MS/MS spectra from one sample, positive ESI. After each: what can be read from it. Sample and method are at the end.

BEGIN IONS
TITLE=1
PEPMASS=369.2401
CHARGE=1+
337.2919 12
337.2554 27
259.2415 14 C19H31+
243.2101 14 C18H27+
233.2266 12 C17H29+
229.1952 10 C17H25+
223.0942 11
215.1791 17 C16H23+
209.0784 11
203.1794 10 C15H23+
197.0773 18
189.1637 21 C14H21+
175.1480 31 C13H19+
161.1323 73 C12H17+
159.1167 10 C12H15+
149.1324 28 C11H17+
147.1167 87 C11H15+
137.1324 12 C10H17+
135.1167 56 C10H15+
133.1012 22 C10H13+
123.1167 32 C9H15+
121.1011 32 C9H13+
119.0855 29 C9H11+
109.1012 78 C8H13+
107.0855 31 C8H11+
105.0698 34 C8H9+
97.1011 25 C7H13+
95.0856 100 C7H11+
93.0699 32 C7H9+
85.1014 15 C6H13+
83.0856 38 C6H11+
81.0699 77 C6H9+
75.0262 11
71.0857 12 C5H11+
69.0699 36 C5H9+
67.0543 23 C5H7+
END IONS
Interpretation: Likely formula C22H34O3 ([M+Na]+, ion C22H34NaO3+). Likely class: Steroids and steroid derivatives. Estimated probability 0.93. tR 11.0 min. CE 35.
Possible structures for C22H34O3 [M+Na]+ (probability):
  3Beta-Hydroxy-23,24-Bisnorchol-5-Enic Acid, CC(C(=O)O)C1CCC2C3CC=C4CC(O)CCC4(C)C3CCC12C: 11%
  Androstanolone propionate, CCC(=O)OC1CCC2C3CCC4CC(=O)CCC4(C)C3CCC12C: 7%
  COC(=O)CC1CCC2C3CC=C4CC(O)CCC4(C)C3CCC12C: 5%
  other: 77%

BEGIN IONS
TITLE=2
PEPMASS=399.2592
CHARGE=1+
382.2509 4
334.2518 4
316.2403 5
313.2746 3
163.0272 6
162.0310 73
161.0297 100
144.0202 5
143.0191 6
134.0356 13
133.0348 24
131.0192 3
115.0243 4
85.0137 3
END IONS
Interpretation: No annotation. tR 11.0 min. CE 35.

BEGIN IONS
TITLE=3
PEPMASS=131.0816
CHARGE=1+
131.0818 52 C5H11N2O2+ (precursor)
116.0625 20
115.0545 16
102.9118 5
102.0553 61 C4H8NO2+ loss of CH3N
98.9845 25
91.0546 60
88.0396 16 C3H6NO2+ loss of C2H5N
87.0921 9 C4H11N2+ loss of CO2
85.0846 6
85.0764 37 C4H9N2+ loss of CH2O2
84.9601 15
74.0967 7
72.0685 19
71.0496 7 C4H7O+ loss of CH4N2O
70.0653 7 C4H8N+ loss of CH3NO2
65.0389 5
60.0447 8 C2H6NO+ loss of C3H5NO
58.0654 16 C3H8N+ loss of C2H3NO2
57.9351 11
57.0701 11 C4H9+ loss of CH2N2O2
56.9650 11
56.0498 100 C3H6N+ loss of C2H5NO2
END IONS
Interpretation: Likely formula C5H10N2O2 ([M+H]+, ion C5H11N2O2+). Likely class: Carboxylic acids and derivatives. Estimated probability 0.96. tR 11.1 min. CE 35.
Possible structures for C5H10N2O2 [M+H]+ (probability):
  2-imidazolidin-1-ylacetic acid, O=C(O)CN1CCNC1: 33%
  piperazine-2-carboxylic acid, O=C(O)C1CNCCN1: 7%
  other: 60%

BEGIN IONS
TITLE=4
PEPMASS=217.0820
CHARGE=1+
217.0819 42 C8H13N2O5+ (precursor)
189.0869 29 C7H13N2O4+ loss of CO
143.0816 14 C6H11N2O2+ loss of C2H2O3
132.0655 18 C5H10NO3+ loss of C3H3NO2
130.0500 26 C5H8NO3+ loss of C3H5NO2
129.0659 100 C5H9N2O2+ loss of C3H4O3
123.0804 9
103.8664 5
102.0550 59 C4H8NO2+
99.8674 5
94.8908 5
86.0602 47 C4H8NO+
84.9599 11
84.0680 6
78.0616 5
78.0264 5
58.0654 12 C3H8N+
56.9650 8
56.0496 43 C3H6N+
55.0544 12 C4H7+
END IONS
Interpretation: Composition C8H13N2O5+; not identified further. Estimated probability 0.99. tR 11.1 min. CE 35.
Possible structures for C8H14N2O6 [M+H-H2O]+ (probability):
  Ethylenediaminetriacetic acid, O=C(O)CNCCN(CC(=O)O)CC(=O)O: 30%
  other: 70%

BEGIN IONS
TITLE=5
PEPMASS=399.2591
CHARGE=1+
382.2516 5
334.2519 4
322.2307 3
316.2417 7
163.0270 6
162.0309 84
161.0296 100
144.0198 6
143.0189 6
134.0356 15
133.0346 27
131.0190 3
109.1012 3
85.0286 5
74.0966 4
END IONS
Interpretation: No annotation. tR 11.1 min. CE 35.

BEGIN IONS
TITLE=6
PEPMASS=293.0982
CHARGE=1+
293.0995 7 C10H17N2O8+ (precursor)
160.0605 100 C6H10NO4+ (*CCN(CC(=O)O)CC(=O)O)
143.0468 8
132.0656 85 C5H10NO3+
114.0550 17 C5H8NO2+
102.0551 6 C4H8NO2+
88.0394 10 C3H6NO2+
86.0601 20 C4H8NO+
74.0602 9 C3H8NO+
60.0445 4 C2H6NO+
END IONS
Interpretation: [M+H]+, C10H16N2O8, O=C(O)CN(CCN(CC(=O)O)CC(=O)O)CC(=O)O, EDTA [level 2]. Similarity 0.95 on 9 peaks. tR 11.1 min. CE 35.

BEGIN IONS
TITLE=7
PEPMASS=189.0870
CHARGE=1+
144.0658 13 C6H10NO3+ loss of CH3NO
143.8587 3
115.0589 3
103.0587 89
102.0553 100 C4H8NO2+ loss of C3H5NO2
86.0604 13 C4H8NO+
85.0526 5
84.9601 21
75.0638 3
74.0603 12 C3H8NO+
71.0687 4
59.0687 9
58.0654 12 C3H8N+
57.0531 48
56.0497 82 C3H6N+
END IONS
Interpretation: Composition C7H13N2O4+; not identified further. Estimated probability 0.94. tR 11.1 min. CE 35.

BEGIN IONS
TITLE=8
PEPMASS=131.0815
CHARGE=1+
131.0814 50 C5H11N2O2+ (precursor)
129.0698 5
116.0620 16
115.0543 22
102.0549 69 C4H8NO2+ loss of CH3N
98.9842 26
96.0445 5 C5H6NO+ loss of H2O + NH3
91.0542 73
88.0394 9 C3H6NO2+ loss of C2H5N
87.0918 7 C4H11N2+ loss of CO2
85.0844 7
85.0761 41 C4H9N2+ loss of CH2O2
84.9598 18
72.0683 30
70.0652 6 C4H8N+ loss of CH3NO2
65.0387 6
58.0653 11 C3H8N+ loss of C2H3NO2
57.9349 9
57.0700 17 C4H9+ loss of CH2N2O2
56.9649 14
56.0495 100 C3H6N+ loss of C2H5NO2
END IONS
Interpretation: Likely formula C5H10N2O2 ([M+H]+, ion C5H11N2O2+). Estimated probability 0.96. tR 11.1 min. CE 35.
Possible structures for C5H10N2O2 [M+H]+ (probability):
  2-imidazolidin-1-ylacetic acid, O=C(O)CN1CCNC1: 33%
  piperazine-2-carboxylic acid, O=C(O)C1CNCCN1: 7%
  other: 60%

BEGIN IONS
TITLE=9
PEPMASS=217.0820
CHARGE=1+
217.0818 42 C8H13N2O5+ (precursor)
189.0868 21 C7H13N2O4+ loss of CO
145.9539 6
143.0815 16 C6H11N2O2+ loss of C2H2O3
132.0655 19 C5H10NO3+ loss of C3H3NO2
130.0498 19 C5H8NO3+ loss of C3H5NO2
129.0658 100 C5H9N2O2+ loss of C3H4O3
123.0805 9
102.0549 72 C4H8NO2+
97.1012 8 C7H13+
86.0601 44 C4H8NO+
84.9599 12
84.0682 7
72.0445 6 C3H6NO+
58.0653 8 C3H8N+
56.9649 9
56.0495 35 C3H6N+
55.0543 11 C4H7+
END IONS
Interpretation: Composition C8H13N2O5+; not identified further. Likely class: Carboxylic acids and derivatives. Estimated probability 0.99. tR 11.1 min. CE 35.
Possible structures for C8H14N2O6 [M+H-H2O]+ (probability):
  Ethylenediaminetriacetic acid, O=C(O)CNCCN(CC(=O)O)CC(=O)O: 30%
  other: 70%

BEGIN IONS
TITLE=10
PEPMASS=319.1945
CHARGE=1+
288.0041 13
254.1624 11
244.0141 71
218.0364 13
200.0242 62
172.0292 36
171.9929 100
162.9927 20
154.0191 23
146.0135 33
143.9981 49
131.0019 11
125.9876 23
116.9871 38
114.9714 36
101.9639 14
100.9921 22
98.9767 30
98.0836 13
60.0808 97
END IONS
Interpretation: Not annotated. tR 11.1 min. CE 35.

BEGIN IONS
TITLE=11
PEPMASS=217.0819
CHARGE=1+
217.0827 34 C8H13N2O5+ (precursor)
189.0876 22 C7H13N2O4+ loss of CO
174.9012 7
143.0818 16 C6H11N2O2+ loss of C2H2O3
132.0659 24 C5H10NO3+ loss of C3H3NO2
130.0502 21 C5H8NO3+ loss of C3H5NO2
129.0663 100 C5H9N2O2+ loss of C3H4O3
125.0963 7
118.8357 6
114.8670 6
102.0553 58 C4H8NO2+
93.9268 6
88.9530 8
86.0604 36 C4H8NO+
84.9600 13
83.0859 7 C6H11+
72.0447 8 C3H6NO+
58.0654 9 C3H8N+
56.9650 11
56.0498 52 C3H6N+
55.0545 14 C4H7+
END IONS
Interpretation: Composition C8H13N2O5+; not identified further. Likely class: Carboxylic acids and derivatives. Estimated probability 0.99. tR 11.2 min. CE 35.
Possible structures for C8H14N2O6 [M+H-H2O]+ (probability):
  Ethylenediaminetriacetic acid, O=C(O)CNCCN(CC(=O)O)CC(=O)O: 30%
  other: 70%

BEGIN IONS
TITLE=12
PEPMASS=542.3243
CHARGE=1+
542.3243 41 C28H49NO7P+ (precursor)
524.3137 6 C28H47NO6P+ loss of H2O
184.0733 100 C5H15NO4P+
124.9998 11 C2H6O4P+
104.1071 75 C5H14NO+
86.0965 22 C5H12N+
END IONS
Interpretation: lysophosphatidylcholine; LPC 20:5; C28H48NO7P; [M+H]+. tR 11.2 min. CE 35.

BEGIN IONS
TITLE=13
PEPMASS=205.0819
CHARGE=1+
205.0823 3 C7H13N2O5+ (precursor)
149.0232 46
130.0498 100 C5H8NO3+ loss of C2H5NO2
121.0284 9
112.9565 7
110.9408 7
102.0549 19 C4H8NO2+
84.9598 6
82.9459 5
73.0285 6 C3H5O2+
72.0809 5 C4H10N+
65.0387 6 C5H5+
64.9354 4
57.0700 13 C4H9+
56.9649 3
56.0496 35 C3H6N+
END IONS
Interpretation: Likely formula C7H12N2O5 ([M+H]+, ion C7H13N2O5+). Likely class: Carboxylic acids and derivatives. Estimated probability 0.90. tR 11.2 min. CE 35.
Possible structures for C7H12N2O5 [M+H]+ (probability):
  O=CN(CCNCC(=O)O)CC(=O)O (in silico): 18%
  glycyl-glutamate, NCC(=O)NC(CCC(=O)O)C(=O)O: 4%
  other: 78%

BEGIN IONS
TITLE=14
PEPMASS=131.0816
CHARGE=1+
131.0814 52 C5H11N2O2+ (precursor)
128.0623 5
116.9723 5
116.0621 17
115.0542 7
102.9114 6
102.0549 74 C4H8NO2+ loss of CH3N
98.9842 30
96.9396 4
91.0542 68
88.0394 14 C3H6NO2+ loss of C2H5N
85.0844 10
85.0761 25 C4H9N2+ loss of CH2O2
84.9597 28
74.0965 7
72.0684 10
71.0493 5 C4H7O+ loss of CH4N2O
70.9806 5
70.0651 6 C4H8N+ loss of CH3NO2
68.9426 5
65.0387 6
63.0631 4
60.0445 11 C2H6NO+ loss of C3H5NO
58.0653 10 C3H8N+ loss of C2H3NO2
57.9349 12
57.0700 13 C4H9+ loss of CH2N2O2
56.9649 16
56.0496 100 C3H6N+ loss of C2H5NO2
55.0318 4
END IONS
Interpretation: Likely formula C5H10N2O2 ([M+H]+, ion C5H11N2O2+). Likely class: Carboxylic acids and derivatives. Estimated probability 0.96. tR 11.2 min. CE 35.
Possible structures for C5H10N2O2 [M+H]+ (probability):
  2-imidazolidin-1-ylacetic acid, O=C(O)CN1CCNC1: 33%
  piperazine-2-carboxylic acid, O=C(O)C1CNCCN1: 7%
  other: 60%

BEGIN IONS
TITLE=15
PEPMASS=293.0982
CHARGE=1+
293.0989 7 C10H17N2O8+ (precursor)
247.0928 4 C9H15N2O6+ loss of CH2O2
184.0731 4
160.0605 100 C6H10NO4+ (*CCN(CC(=O)O)CC(=O)O)
143.0467 10
132.0656 86 C5H10NO3+
114.0550 18 C5H8NO2+
102.0551 7 C4H8NO2+
88.0395 8 C3H6NO2+
86.0601 22 C4H8NO+
84.9598 5
75.0443 4
74.0601 12 C3H8NO+
60.0446 5 C2H6NO+
END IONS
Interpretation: Putatively EDTA (C10H16N2O8, [M+H]+): O=C(O)CN(CCN(CC(=O)O)CC(=O)O)CC(=O)O A positional isomer or stereoisomer could give the same spectrum. Compound class: Organic acids and derivatives / Carboxylic acids and derivatives. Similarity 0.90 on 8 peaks. tR 11.2 min. CE 35.

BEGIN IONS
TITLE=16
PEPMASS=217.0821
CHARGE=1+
217.0821 38 C8H13N2O5+ (precursor)
189.0869 23 C7H13N2O4+ loss of CO
143.0814 17 C6H11N2O2+ loss of C2H2O3
132.0654 27 C5H10NO3+ loss of C3H3NO2
130.0498 26 C5H8NO3+ loss of C3H5NO2
129.0658 100 C5H9N2O2+ loss of C3H4O3
125.0959 10
102.0550 65 C4H8NO2+
97.1013 9 C7H13+
86.0601 45 C4H8NO+
85.1144 6
84.9598 11
79.1040 6
74.0601 7 C3H8NO+
58.0654 7 C3H8N+
57.9955 6
56.9650 14
56.0496 51 C3H6N+
55.0543 9 C4H7+
END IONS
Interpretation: Composition C8H13N2O5+; not identified further. Likely class: Carboxylic acids and derivatives. Estimated probability 0.99. tR 11.2 min. CE 35.
Possible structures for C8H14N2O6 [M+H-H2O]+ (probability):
  Ethylenediaminetriacetic acid, O=C(O)CNCCN(CC(=O)O)CC(=O)O: 30%
  other: 70%

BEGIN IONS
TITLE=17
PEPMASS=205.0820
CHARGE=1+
205.0838 5 C7H13N2O5+ (precursor)
177.0876 5 C6H13N2O4+ loss of CO
149.0237 48
130.0503 100 C5H8NO3+ loss of C2H5NO2
121.0286 9
110.9412 7
102.0553 19 C4H8NO2+
84.9601 10
73.0288 7 C3H5O2+
72.0811 7 C4H10N+
65.0388 5 C5H5+
64.9356 5
57.0702 17 C4H9+
56.9651 7
56.0498 41 C3H6N+
END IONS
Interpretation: Likely formula C7H12N2O5 ([M+H]+, ion C7H13N2O5+). Estimated probability 0.91. tR 11.2 min. CE 35.
Possible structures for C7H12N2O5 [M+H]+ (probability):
  O=CN(CCNCC(=O)O)CC(=O)O (in silico): 18%
  glycyl-glutamate, NCC(=O)NC(CCC(=O)O)C(=O)O: 4%
  other: 78%

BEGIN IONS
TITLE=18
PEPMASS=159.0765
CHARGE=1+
159.0764 15 C6H11N2O3+ (precursor)
156.9432 4
131.0815 18 C5H11N2O2+ loss of CO
130.0498 47 C5H8NO3+ loss of CH3N
129.1022 8
129.0657 8 C5H9N2O2+ loss of CH2O
127.0866 4
115.0866 30 C5H11N2O+ loss of CO2
102.0550 38 C4H8NO2+ loss of C2H3NO
99.0919 8
97.9845 5
94.8994 4
85.0761 33 C4H9N2+ loss of C2H2O3
84.9598 4
84.0683 4
84.0444 4 C4H6NO+ loss of C2H5NO2
83.0605 15 C4H7N2+ loss of C2H4O3
75.0441 20 C3H7O2+ loss of C3H4N2O
72.0808 6 C4H10N+ loss of C2HNO3
72.0683 5
72.0445 16 C3H6NO+ loss of C3H5NO2
71.0606 9 C3H7N2+ loss of C3H4O3
56.0496 100 C3H6N+
END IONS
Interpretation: Composition C6H11N2O3+; not identified further. Estimated probability 0.99. tR 11.2 min. CE 35.

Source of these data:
Acquired on: Thermo Orbitrap ID-X tribrid
Sample: run type: pooled QC; chromatography: Reversed phase; Thermo Accucore C18 (100 2.1mm, 2.6um); material: Blood (plasma)
Study: Metabolomics of COVID patients
